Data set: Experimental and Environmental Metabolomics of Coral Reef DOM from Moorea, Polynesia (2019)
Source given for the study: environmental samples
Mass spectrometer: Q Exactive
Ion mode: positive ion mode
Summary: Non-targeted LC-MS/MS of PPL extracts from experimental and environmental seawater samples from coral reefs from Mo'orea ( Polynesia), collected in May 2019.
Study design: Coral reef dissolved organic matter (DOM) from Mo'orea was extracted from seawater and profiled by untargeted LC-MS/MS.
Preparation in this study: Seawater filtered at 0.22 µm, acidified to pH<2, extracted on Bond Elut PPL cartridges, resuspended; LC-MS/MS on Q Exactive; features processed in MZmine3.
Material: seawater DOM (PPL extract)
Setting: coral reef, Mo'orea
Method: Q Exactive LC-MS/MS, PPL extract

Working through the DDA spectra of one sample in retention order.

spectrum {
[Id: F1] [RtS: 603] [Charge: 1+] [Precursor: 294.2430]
99.0805(100) = C6H11O+
161.1326(95) = C12H17+
179.1431(83) = C12H19O+
151.1112(79) = C10H15O+
196.1696(76) = C12H22NO+
277.2154(61)
259.2057(56) = C18H27O+
95.0856(53) = C7H11+
163.1118(45) = C11H15O+
81.0701(44) = C6H9+
}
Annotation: The ion is C18H32NO2+.

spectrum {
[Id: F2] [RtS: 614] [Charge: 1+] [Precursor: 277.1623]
277.1621(100) = C17H25OS+ precursor
203.0890(25) = C13H15S+
189.0734(24) = C12H13S+
175.0578(20) = C11H11S+
217.1048(18) = C14H17S+
161.0421(11) = C10H9S+
163.0577(5) = C10H11S+
177.0735(4) = C11H13S+
149.0422(4) = C9H9S+
231.1202(4) = C15H19S+
}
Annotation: The ion is C17H25OS+.

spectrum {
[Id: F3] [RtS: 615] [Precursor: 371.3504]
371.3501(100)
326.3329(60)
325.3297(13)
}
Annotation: Unknown.

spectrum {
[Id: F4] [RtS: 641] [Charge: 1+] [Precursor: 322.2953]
89.0598(100)
85.1013(31) = C6H13+
131.1067(14) = C7H15O2+
229.2164(12) = C14H29O2+
305.2688(10) = C17H37O4+
87.0442(7) = C4H7O2+
83.0857(7) = C6H11+
287.2582(6) = C17H35O3+
147.1016(6) = C7H15O3+
}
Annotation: Likely formula C17H36O4 ([M+NH4]+, ion C17H40NO4+). Class: Organooxygen compounds.
Candidates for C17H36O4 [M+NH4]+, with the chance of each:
  CCCCCCCCCCOCCOCCOCC(C)O (in silico), p=0.16
  not listed, p=0.84

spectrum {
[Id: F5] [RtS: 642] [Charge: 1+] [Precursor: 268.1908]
250.1803(100) = C15H24NO2+
137.0962(71) = C9H13O+
96.0808(31) = C6H10N+
114.0914(16) = C6H12NO+
126.0914(11) = C7H12NO+
119.0856(9) = C9H11+
109.1013(8) = C8H13+
98.0965(7) = C6H12N+
}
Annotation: The ion is C15H26NO3+.
Candidates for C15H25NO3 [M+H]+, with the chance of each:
  2-[1-[(2-oxoazepan-1-yl)methyl]cyclohexyl]acetic acid, O=C(O)CC1(CN2CCCCCC2=O)CCCCC1, p=0.25
  not listed, p=0.75

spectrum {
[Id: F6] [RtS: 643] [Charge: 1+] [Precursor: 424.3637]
89.0598(100)
133.0860(75)
239.1490(50) = C10H23O6+
407.3371(36) = C22H47O6+
196.1696(33) = C12H22NO+
85.1013(28) = C6H13+
210.1854(26) = C13H24NO+
214.1802(19) = C12H24NO2+
228.1959(15) = C13H26NO2+
177.1122(12)
}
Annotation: The ion is C22H50NO6+.

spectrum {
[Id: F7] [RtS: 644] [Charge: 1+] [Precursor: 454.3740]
89.0598(100) = C4H9O2+
133.0860(55) = C6H13O3+
85.1013(24) = C6H13+
154.1227(21) = C9H16NO+
437.3477(19) = C23H49O7+
177.1126(16) = C8H17O4+
283.1753(16) = C12H27O7+
112.0758(14)
95.0856(13) = C7H11+
436.3964(12)
}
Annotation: The ion is C23H52NO7+.

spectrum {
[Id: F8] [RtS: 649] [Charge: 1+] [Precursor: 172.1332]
109.1012(100) = C8H13+
155.1067(19) = C9H15O2+
119.0856(8) = C9H11+
137.0961(7) = C9H13O+
95.0855(7) = C7H11+
81.0701(5) = C6H9+
83.0857(5) = C6H11+
111.0804(4) = C7H11O+
}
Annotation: The ion is C9H18NO2+.

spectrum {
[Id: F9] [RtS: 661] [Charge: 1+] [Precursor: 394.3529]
89.0598(100)
195.1228(92) = C8H19O5+
133.0860(58)
377.3264(57) = C21H45O5+
394.3478(37)
85.1013(32) = C6H13+
177.1123(14)
151.0966(9) = C6H15O4+
107.0703(7) = C4H11O3+
}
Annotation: Likely formula C21H44O5 ([M+NH4]+, ion C21H48NO5+). Class: Organooxygen compounds.
Candidates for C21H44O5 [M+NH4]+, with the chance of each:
  2-[2-[2-(2-tridecoxyethoxy)ethoxy]ethoxy]ethanol, CCCCCCCCCCCCCOCCOCCOCCOCCO, p=0.13
  2-[2-[2-(2-tridecan-7-yloxyethoxy)ethoxy]ethoxy]ethanol, CCCCCCC(CCCCCC)OCCOCCOCCOCCO, p=0.06
  CCCCCCCCCCCC(C)OCCOCCOCCOCCO (in silico), p=0.04
  not listed, p=0.77

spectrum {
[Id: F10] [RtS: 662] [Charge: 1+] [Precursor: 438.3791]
89.0598(100)
133.0860(67)
239.1488(49) = C10H23O6+
85.1013(24) = C6H13+
421.3528(21) = C23H49O6+
156.1386(17) = C9H18NO+
177.1121(10)
163.0757(5)
81.0701(5) = C6H9+
151.0966(5) = C6H15O4+
}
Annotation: Likely formula C23H48O6 ([M+NH4]+, ion C23H52NO6+). Class: Organooxygen compounds.
Candidates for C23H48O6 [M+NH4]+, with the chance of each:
  2-[2-[2-[2-(2-tridecoxyethoxy)ethoxy]ethoxy]ethoxy]ethanol, CCCCCCCCCCCCCOCCOCCOCCOCCOCCO, p=0.30
  not listed, p=0.70

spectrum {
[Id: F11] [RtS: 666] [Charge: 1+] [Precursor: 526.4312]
89.0598(100)
133.0860(78)
327.2016(45) = C14H31O8+
177.1123(18)
283.1755(4) = C12H27O7+
}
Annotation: Likely formula C27H56O8 ([M+NH4]+, ion C27H60NO8+). Class: Organooxygen compounds.
Candidates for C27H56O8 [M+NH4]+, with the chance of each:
  CCCCCCCCCCCCCOCCOCCOCCOCCOCCOCCOCCO, p=0.19
  CCCCCCCCCCCC(C)OCCOCCOCCOCCOCCOCCOCCO (in silico), p=0.10
  not listed, p=0.71

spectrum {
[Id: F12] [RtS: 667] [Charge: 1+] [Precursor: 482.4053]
89.0598(100)
133.0860(62)
283.1753(59) = C12H27O7+
177.1122(18)
85.1013(5) = C6H13+
199.1328(5) = C11H19O3+
195.1227(5) = C8H19O5+
239.1490(4) = C10H23O6+
}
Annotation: Likely formula C25H52O7 ([M+NH4]+, ion C25H56NO7+). Class: Organooxygen compounds.
Candidates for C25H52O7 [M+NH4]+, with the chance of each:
  CCCCCCCCCCCCCOCCOCCOCCOCCOCCOCCO, p=0.28
  CCCCCCCCCCCC(C)OCCOCCOCCOCCOCCOCCO (in silico), p=0.06
  not listed, p=0.66

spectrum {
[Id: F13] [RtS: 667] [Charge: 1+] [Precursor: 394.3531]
195.1228(100) = C8H19O5+
89.0598(83)
133.0860(47)
177.1122(9)
151.0966(9) = C6H15O4+
394.3481(9)
85.1013(8) = C6H13+
107.0704(6) = C4H11O3+
}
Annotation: Likely formula C21H44O5 ([M+NH4]+, ion C21H48NO5+). Class: Organooxygen compounds.
Candidates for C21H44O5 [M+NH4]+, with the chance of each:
  2-[2-[2-(2-tridecoxyethoxy)ethoxy]ethoxy]ethanol, CCCCCCCCCCCCCOCCOCCOCCOCCO, p=0.13
  2-[2-[2-(2-tridecan-7-yloxyethoxy)ethoxy]ethoxy]ethanol, CCCCCCC(CCCCCC)OCCOCCOCCOCCO, p=0.06
  CCCCCCCCCCCC(C)OCCOCCOCCOCCO (in silico), p=0.04
  not listed, p=0.77

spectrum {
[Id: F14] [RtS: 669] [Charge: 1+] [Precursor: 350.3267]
151.0966(100) = C6H15O4+
89.0598(83)
133.0860(14)
85.1013(7) = C6H13+
}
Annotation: Likely formula C19H40O4 ([M+NH4]+, ion C19H44NO4+).
Candidates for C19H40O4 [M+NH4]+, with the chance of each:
  2-[2-(2-tridecoxyethoxy)ethoxy]ethanol, CCCCCCCCCCCCCOCCOCCOCCO, p=0.50
  2-[2-(2-tridecan-2-yloxyethoxy)ethoxy]ethanol, CCCCCCCCCCCC(C)OCCOCCOCCO, p=0.09
  not listed, p=0.41

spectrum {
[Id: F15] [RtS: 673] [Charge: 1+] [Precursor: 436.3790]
172.1333(100) = C9H18NO2+
154.1228(89) = C9H16NO+
109.1013(15) = C8H13+
251.0474(5)
95.0857(5) = C7H11+
137.0966(5)
119.0856(4)
418.3675(4)
}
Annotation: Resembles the [M+H]+ spectrum of FA 18:1 amide of gamma-aminobutyric acid (m/z 368.3159); the precursor differs by +C5H8. That gives C27H49NO3 ([M+H]+). The formula is firmer than the structure.

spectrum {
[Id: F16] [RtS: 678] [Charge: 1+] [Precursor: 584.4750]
89.0598(100) = C4H9O2+
133.0860(62) = C6H13O3+
371.2278(22) = C16H35O9+
177.1122(17) = C8H17O4+
283.2815(12)
282.2753(6)
284.2858(6)
87.0442(5) = C4H7O2+
539.5430(4)
}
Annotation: Likely formula C30H62O9 ([M+NH4]+, ion C30H66NO9+).
Candidates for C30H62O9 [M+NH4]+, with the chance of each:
  CCCCCCCCCCCCCCOCCOCCOCCOCCOCCOCCOCCOCCO, p=0.59
  not listed, p=0.41

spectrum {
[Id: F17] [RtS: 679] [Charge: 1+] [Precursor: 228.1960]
95.0857(100) = C7H11+
175.1483(75) = C13H19+
109.1012(57) = C8H13+
81.0702(46) = C6H9+
83.0857(42) = C6H11+
193.1590(34) = C13H21O+
97.1014(31) = C7H13+
133.1013(23) = C10H13+
228.1967(20) = C13H26NO2+ precursor
119.0856(20) = C9H11+
}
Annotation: The ion is C13H26NO2+. Class: Fatty Acyls.

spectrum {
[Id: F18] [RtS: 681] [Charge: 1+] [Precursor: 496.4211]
89.0598(100)
133.0860(69)
283.1754(55) = C12H27O7+
177.1123(17)
195.1230(4) = C8H19O5+
239.1489(4) = C10H23O6+
}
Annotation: Likely formula C26H54O7 ([M+NH4]+, ion C26H58NO7+). Class: Organooxygen compounds.
Candidates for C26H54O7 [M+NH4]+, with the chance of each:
  3,6,9,12,15,18-Hexaoxadotriacontan-1-ol, CCCCCCCCCCCCCCOCCOCCOCCOCCOCCOCCO, p=0.30
  CCCCCCCCCCCCC(C)OCCOCCOCCOCCOCCOCCO (in silico), p=0.07
  not listed, p=0.63

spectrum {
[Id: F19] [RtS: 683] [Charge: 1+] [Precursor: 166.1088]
125.0823(100) = C5H9N4+
166.1091(29) = C7H12N5+ precursor
124.0871(26) = C6H10N3+
149.0821(18) = C7H9N4+
}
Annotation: The ion is C7H12N5+.

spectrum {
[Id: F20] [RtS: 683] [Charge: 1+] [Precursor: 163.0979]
122.0714(100) = C6H8N3+
163.0979(94) = C8H11N4+ precursor
82.0527(41)
123.0791(40) = C6H9N3+•
81.0449(37) = C4H5N2+
136.0870(31) = C7H10N3+
140.0819(23)
97.0761(12) = C5H9N2+
95.0604(11) = C5H7N2+
121.0761(4) = C7H9N2+
}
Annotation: The ion is C8H11N4+.

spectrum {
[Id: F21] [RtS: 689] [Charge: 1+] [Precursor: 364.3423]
89.0598(100)
151.0966(86) = C6H15O4+
149.0235(41)
82.0653(31)
133.0860(26)
150.0267(23)
100.0759(16)
347.3170(13)
85.1012(11) = C6H13+
83.0494(8) = C5H7O+
}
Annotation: The ion is C20H46NO4+. Class: Organooxygen compounds.

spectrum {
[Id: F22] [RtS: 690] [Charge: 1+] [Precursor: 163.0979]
163.0979(100) = C8H11N4+ precursor
122.0714(97) = C6H8N3+
82.0527(40)
123.0791(39) = C6H9N3+•
81.0449(37) = C4H5N2+
136.0871(30) = C7H10N3+
140.0819(22)
97.0761(12) = C5H9N2+
95.0604(11) = C5H7N2+
121.0762(4) = C7H9N2+
}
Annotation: The ion is C8H11N4+.

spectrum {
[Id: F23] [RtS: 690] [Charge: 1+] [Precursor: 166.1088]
125.0823(100) = C5H9N4+
166.1090(31) = C7H12N5+ precursor
124.0871(23) = C6H10N3+
149.0821(17) = C7H9N4+
}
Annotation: The ion is C7H12N5+.

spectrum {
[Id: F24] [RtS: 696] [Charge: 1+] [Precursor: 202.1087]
161.0823(100) = C8H9N4+
202.1088(54) = C10H12N5+ precursor
179.0929(25)
120.0557(21) = C6H6N3+
93.0449(10) = C5H5N2+
79.0293(9) = C4H3N2+
134.0715(7) = C7H8N3+
162.0899(7)
175.0977(6) = C9H11N4+
129.1470(6)
}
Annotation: The ion is C10H12N5+.

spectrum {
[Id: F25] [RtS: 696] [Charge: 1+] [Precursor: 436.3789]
154.1228(100) = C9H16NO+
172.1333(87) = C9H18NO2+
109.1013(14) = C8H13+
418.3684(5)
137.0962(5) = C9H13O+
}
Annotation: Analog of FA 18:1 amide of gamma-aminobutyric acid; mass difference +68.0626, +C5H8. So [M+H]+ of C27H49NO3. The formula is firmer than the structure.

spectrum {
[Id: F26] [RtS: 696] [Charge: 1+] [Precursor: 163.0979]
163.0979(100) = C8H11N4+ precursor
122.0714(99) = C6H8N3+
123.0791(41) = C6H9N3+•
82.0527(39)
81.0449(36) = C4H5N2+
136.0870(32) = C7H10N3+
140.0819(22)
97.0761(12) = C5H9N2+
95.0604(12) = C5H7N2+
121.0760(4) = C7H9N2+
}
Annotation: The ion is C8H11N4+.

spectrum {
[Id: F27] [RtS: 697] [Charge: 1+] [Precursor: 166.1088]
125.0823(100) = C5H9N4+
166.1091(31) = C7H12N5+ precursor
124.0871(25) = C6H10N3+
149.0821(17) = C7H9N4+
}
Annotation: The ion is C7H12N5+.

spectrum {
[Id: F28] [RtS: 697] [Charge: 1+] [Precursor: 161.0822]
121.0635(100) = C6H7N3+•
161.0824(98) = C8H9N4+ precursor
120.0558(59) = C6H6N3+
93.0448(19) = C5H5N2+
79.0293(16) = C4H3N2+
134.0714(14) = C7H8N3+
138.0663(12)
}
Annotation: The ion is C8H9N4+.

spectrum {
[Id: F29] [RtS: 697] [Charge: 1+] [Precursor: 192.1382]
119.0492(100) = C8H7O+
192.1387(75) = C12H18NO+ precursor
175.0978(12)
151.0979(11)
110.0714(8)
149.0823(7)
150.1029(6)
100.0758(5) = C5H10NO+
112.0869(5)
109.0761(5)
}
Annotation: The ion is C12H18NO+. Class: Benzene and substituted derivatives.

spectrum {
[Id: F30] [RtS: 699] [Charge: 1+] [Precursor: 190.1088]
149.0822(100) = C7H9N4+
190.1083(38) = C9H12N5+ precursor
173.0824(22) = C9H9N4+
80.0497(15) = C5H6N+
108.0559(12) = C5H6N3+
124.0872(10) = C6H10N3+
150.0901(9)
132.0556(9) = C7H6N3+
148.0867(9) = C8H10N3+
122.0713(8) = C6H8N3+
}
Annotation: The ion is C9H12N5+.
